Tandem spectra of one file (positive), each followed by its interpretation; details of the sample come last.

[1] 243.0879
106.9354 2
155.0391 2
165.1297 2
172.0868 22 C10H10N3+
198.0665 3 C11H8N3O+
216.0769 18 C11H10N3O2+
243.0879 100 precursor
Best structure, with high confidence: lumichrome, Cc1cc2nc3[nH]c(=O)[nH]c(=O)c3nc2cc1C (C12H10N4O2, [M+H]+). It comes off at 193 s.
Chance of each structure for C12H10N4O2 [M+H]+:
lumichrome, Cc1cc2nc3[nH]c(=O)[nH]c(=O)c3nc2cc1C, p=92%
other, p=8%

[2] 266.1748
55.0547 8 C4H7+
101.0599 11 C5H9O2+
139.9166 5
166.1228 48 C10H16NO+
207.1020 30 C12H15O3+
221.1167 6 C13H17O3+
260.7479 5
266.1753 100 precursor
Composition C15H24NO3+; not identified further. It comes off at 194 s.

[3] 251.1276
149.0965 49 C10H13O+
151.0757 12 C9H11O2+
159.1162 2
163.1119 3
175.0762 3
191.1069 100 C12H15O2+
192.1100 4
193.0862 85 C11H13O3+
194.0891 4
205.1214 13
233.1174 10 C14H17O3+
251.1279 12 precursor
C14H19O4+; most likely C14H18O4 as [M+H]+. No structure assigned. It comes off at 195 s.

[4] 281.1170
107.0493 79 C7H7O+
108.0524 2
125.0960 2
133.0649 28 C9H9O+
145.0648 16 C10H9O+
159.0805 5 C11H11O+
161.0599 19 C10H9O2+
187.0756 32 C12H11O2+
235.1119 4 C17H15O+
239.1074 9 C16H15O2+
245.0959 2
263.1069 27 C18H15O2+
281.1172 100 precursor
Composition C18H17O3+; not identified further. It comes off at 196 s.

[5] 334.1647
81.0704 4
107.0494 24 C7H7O+
122.9598 3
133.0651 55 C9H9O+
145.0654 6 C10H9O+
187.0763 20 C12H11O2+
205.0871 5 C12H13O3+
263.1088 14
271.1740 5
281.1174 100 C18H17O3+
282.1195 6
315.1959 5
320.9822 4
321.9720 4
C18H24NO5+; most likely C18H20O5 as [M+NH4]+. No structure assigned. It comes off at 197 s.

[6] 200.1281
72.9378 7
74.0967 100 C4H12N+
88.9683 7
91.0543 9 C7H7+
100.0760 37 C5H10NO+
117.9597 32
126.0913 35 C7H12NO+
128.9510 41
131.9742 9
135.9700 8
146.9617 31
149.9843 9
153.9573 9
158.9609 11
Composition C10H18NO3+; not identified further. It comes off at 199 s.

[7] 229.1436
67.0548 5 C5H7+
70.0655 10
81.0702 28 C6H9+
91.0545 14 C7H7+
105.0700 11 C8H9+
107.0857 8 C8H11+
119.0857 14 C9H11+
123.1170 24 C9H15+
147.1170 100 C11H15+
157.1014 19 C12H13+
165.1277 40 C11H17O+
175.1122 15 C12H15O+
193.1230 12 C12H17O2+
229.1434 84 precursor
[M+H]+ of C12H20O4. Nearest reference: FA 12:2;O2; the fit is partial. It comes off at 201 s.

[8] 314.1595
55.0548 9 C4H7+
62.9822 4
72.0256 4
83.0858 36 C6H11+
126.0917 100 C7H12NO+
126.9701 4
127.0953 4
196.1339 4 C11H18NO2+
213.1384 5
236.1288 17 C13H18NO3+
252.1675 4
278.1403 8 C15H20NO4+
296.1493 5 C15H22NO5+
Composition C15H24NO6+; not identified further. Likely class: Carboxylic acids and derivatives. It comes off at 201 s.

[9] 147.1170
55.0547 2
67.0546 11 C5H7+
69.0703 4 C5H9+
79.0545 9 C6H7+
81.0702 8 C6H9+
84.0810 6
91.0544 38 C7H7+
93.0700 4 C7H9+
105.0701 74 C8H9+
119.0857 72 C9H11+
123.9647 11
124.0150 9
128.9507 4
147.1170 100 precursor
Composition C11H15+; not identified further. It comes off at 202 s.

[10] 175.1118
88.0221 6
91.0543 7 C7H7+
92.8996 4
105.0699 8 C8H9+
119.0858 13 C9H11+
130.0322 5
131.0856 6 C10H11+
132.0799 3
133.1017 15 C10H13+
147.0811 5 C10H11O+
147.1169 14 C11H15+
151.9375 12
157.1016 37 C12H13+
175.1121 100 precursor
Composition C12H15O+; not identified further. Possibly formed in the source. It comes off at 202 s.

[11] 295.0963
183.0811 1
197.0967 1 C14H13O+
207.0812 1
211.0754 1 C14H11O2+
221.0970 6 C16H13O+
225.0915 18 C15H13O2+
239.1068 2 C16H15O2+
249.0913 10 C17H13O2+
253.0861 22 C16H13O3+
254.0888 1
267.1018 22 C17H15O3+
268.1049 1
277.0862 7 C18H13O3+
295.0964 100 precursor
Composition C18H15O4+; not identified further. It comes off at 204 s.

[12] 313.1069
211.0757 5 C14H11O2+
221.0962 6 C16H13O+
225.0914 28 C15H13O2+
239.1064 4
248.9007 4
249.0913 11 C17H13O2+
253.0862 47 C16H13O3+
254.0901 3
267.1015 29 C17H15O3+
271.0959 7 C16H15O4+
277.0859 8 C18H13O3+
295.0964 100 C18H15O4+
296.0998 9
313.1071 24 precursor
C18H17O5+; most likely C18H16O5 as [M+H]+. No structure assigned. It comes off at 204 s.

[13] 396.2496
72.0808 4 C4H10N+
110.0715 47 C5H8N3+
156.0773 23 C6H10N3O2+
350.2456 23 C19H32N3O3+
362.3523 4
396.2493 100 precursor
C20H34N3O5+; most likely C20H33N3O5 as [M+H]+. No structure assigned. It comes off at 205 s.
Chance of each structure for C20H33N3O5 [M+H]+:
O=C(O)CCCCCCCCCCCCC(=O)NC(Cc1cnc[nH]1)C(=O)O (in silico), p=18%
other, p=82%

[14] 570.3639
60.0450 2
72.0448 32 C3H6NO+
84.0446 5 C4H6NO+
85.0288 2
96.0445 24 C5H6NO+
98.0601 6 C5H8NO+
114.0551 2
126.0551 19 C6H8NO2+
127.0394 3
144.0658 22 C6H10NO3+
162.0764 100 C6H12NO4+
355.2637 3
570.3668 3 precursor
C30H52NO9+; most likely C30H51NO9 as [M+H]+. No structure assigned. It comes off at 212 s.

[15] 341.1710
86.0966 23 C5H12N+
126.0551 11 C6H8NO2+
138.0553 7 C7H8NO2+
140.0709 18 C7H10NO2+
154.0864 12 C8H12NO2+
164.0708 14 C9H10NO2+
166.0501 9 C8H8NO3+
166.0865 29 C9H12NO2+
182.0815 100 C9H12NO3+
192.0657 9 C10H10NO3+
251.1400 8 C13H19N2O3+
295.1653 22 C15H23N2O4+
297.1447 8 C14H21N2O5+
341.1716 71 precursor
Composition C16H25N2O6+; not identified further. It comes off at 213 s.

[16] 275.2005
81.0702 7 C6H9+
83.0495 7 C5H7O+
97.0648 20 C6H9O+
145.1012 6 C11H13+
147.0809 8 C10H11O+
147.1171 20 C11H15+
169.1017 23
171.1172 55 C13H15+
172.1200 6
173.0958 11 C12H13O+
211.1484 25 C16H19+
217.1221 11 C14H17O2+
229.1595 100 C16H21O+
275.1992 19 precursor
Composition C18H27O2+; not identified further. It comes off at 214 s.

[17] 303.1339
124.0760 24 C7H10NO+
138.0912 6 C8H12NO+
180.1021 100 C10H14NO2+
181.1057 3
229.1338 11 C14H17N2O+
243.1135 11 C14H15N2O2+
257.1288 58 C15H17N2O2+
285.1233 39 C16H17N2O3+
286.1272 5
303.1359 9 precursor
C16H19N2O4+; most likely C16H18N2O4 as [M+H]+. No structure assigned. It comes off at 215 s.
Chance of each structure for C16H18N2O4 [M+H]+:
C=CC1=C(C)C(=CC2=C(C)C(CCC(=O)O)C(=O)N2)NC1=O, p=17%
other, p=83%

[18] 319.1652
124.0761 6 C7H10NO+
134.0602 4
148.0759 100 C9H10NO+
149.0826 4
166.0865 99 C9H12NO2+
167.0899 5
194.0814 62 C10H12NO3+
259.1458 2
273.1602 23 C16H21N2O2+
291.1707 4 C16H23N2O3+
301.1549 15 C17H21N2O3+
C17H23N2O4+; most likely C17H22N2O4 as [M+H]+. No structure assigned. It comes off at 217 s.

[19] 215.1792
69.0704 4 C5H9+
81.0701 6 C6H9+
83.0858 32 C6H11+
95.0857 4 C7H11+
105.0700 9 C8H9+
119.0858 8 C9H11+
133.1013 89 C10H13+
134.1043 3
145.1012 18 C11H13+
147.1168 16 C11H15+
159.1171 28 C12H15+
173.1326 8 C13H17+
187.1489 3
215.1799 100 precursor
Composition C16H23+; not identified further. It comes off at 217 s.

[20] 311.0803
68.0499 6
92.0495 7 C6H6N+
108.0445 41 C6H6NO+
127.0503 2 C5H7N2O2+
154.0614 4 C6H8N3O2+
155.0691 6
156.0116 73 C6H6NO2S+
156.0770 86 C6H10N3O2+
157.0810 2
173.0587 3
218.0234 13 C6H8N3O4S+
230.0799 4
245.1035 20 C12H13N4O2+
311.0807 100 precursor
Sulfadimethoxine, C12H14N4O4S, [M+H]+, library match (level 2). SMILES COc1cc(NS(=O)(=O)c2ccc(N)cc2)nc(OC)n1 Alternative with the same formula: Sulfadoxine (COc1ncnc(NS(=O)(=O)c2ccc(N)cc2)c1OC). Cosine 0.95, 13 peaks. It comes off at 219 s.

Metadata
Species: Rattus norvegicus
Acquired on: Q Exactive
Preparation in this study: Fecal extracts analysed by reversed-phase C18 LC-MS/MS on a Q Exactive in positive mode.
Material: feces
Treatment: control diet
Title: ONR Primary - Rat - fecal
Keywords: ONR, Stool, metabolomics, sleep, GNPS
